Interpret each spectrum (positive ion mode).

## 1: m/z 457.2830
strong (>30%): 195.123 [C8H19O5+] 133.086 [C6H13O3+] 89.060 [C4H9O2+]
medium (5-30%): 378.339 377.335 177.112 [C8H17O4+] 147.117 [C11H15+] 135.117 [C10H15+] 121.101 [C9H13+] 109.102 [C8H13+] 107.086 [C8H11+] 107.071 [C4H11O3+] 97.102 [C7H13+] 97.065 [C6H9O+] 95.086 [C7H11+] 93.070 [C7H9+] 85.102 [C6H13+] 81.071 [C6H9+]
Ion formula C21H45O8S+; adduct and structure open. This ion alone may not settle the call. tR 5.6 min.

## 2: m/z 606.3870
strong (>30%): 509.405 [C27H57O8+ (loss of H3NO3S)] 133.086 [C6H13O3+] 89.060 [C4H9O2+]
medium (5-30%): 526.431 510.408 327.201 [C14H31O8+] 315.289 [C19H39O3+] 307.263 [C20H35O2+] 283.263 [C18H35O2+] 271.263 [C17H35O2+] 177.112 [C8H17O4+] 117.091 [C6H13O2+] 85.102 [C6H13+]
weak (<5%): 527.435 134.089 97.102 [C7H13+] 90.064 87.045 [C4H7O2+]
Ion C27H60NO11S+, likely [M+NH4]+ of C27H56O11S; structure open. Class: Organic sulfuric acids and derivatives. tR 5.7 min.
Chance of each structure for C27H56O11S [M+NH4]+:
  0.47 CCCCCCCCCCCCCOCCOCCOCCOCCOCCOCCOCCOS(=O)(=O)O
  0.53 other

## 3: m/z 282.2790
strong (>30%): 282.279 [C18H36NO+ (precursor)] 265.252 [C18H33O+ (loss of NH3)] 247.242 [C18H31+ (loss of H2O + NH3)] 97.102 [C7H13+] 83.086 [C6H11+]
medium (5-30%): 149.132 [C11H17+] 135.117 [C10H15+] 128.107 [C7H14NO+] 121.101 [C9H13+] 114.092 [C6H12NO+] 111.117 [C8H15+] 111.081 [C7H11O+] 109.102 [C8H13+] 107.086 [C8H11+] 100.076 [C5H10NO+] 97.065 [C6H9O+] 95.086 [C7H11+] 81.070 [C6H9+]
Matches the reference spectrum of FA 18:1 amide: C18H35NO, ion [M+H]+. The chain is known only by its carbons and double bonds. Belongs to fatty acid amide. tR 5.7 min.

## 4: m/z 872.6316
strong (>30%): 309.279 [C20H37O2+]
medium (5-30%): 310.282 177.112 [C8H17O4+] 173.154 [C10H21O2+] 133.086 [C6H13O3+] 89.060 [C4H9O2+]
weak (<5%): 353.305 283.262 121.102 117.091 [C6H13O2+] 115.112 [C7H15O+] 109.101 97.102 95.086 [C7H11+] 87.045 [C4H7O2+] 83.086 81.070
Ion C44H90NO15+, likely [M+NH4]+ of C44H86O15; structure open. tR 5.8 min.
Chance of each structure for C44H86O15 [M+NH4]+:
  0.20 CCCCCCCCC=CCCCCCCCC(=O)OCCOCCOCCOCCOCCOCCOCCOCCOCCOCCOCCOCCOCCO (in silico)
  0.80 other

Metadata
Listed for the study as a whole: Homo sapiens, environmental samples
MS platform: Orbitrap (Q-Exactive)
Preparation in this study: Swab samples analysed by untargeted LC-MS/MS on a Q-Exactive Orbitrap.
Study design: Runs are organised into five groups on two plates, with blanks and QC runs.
Sample: material: swab
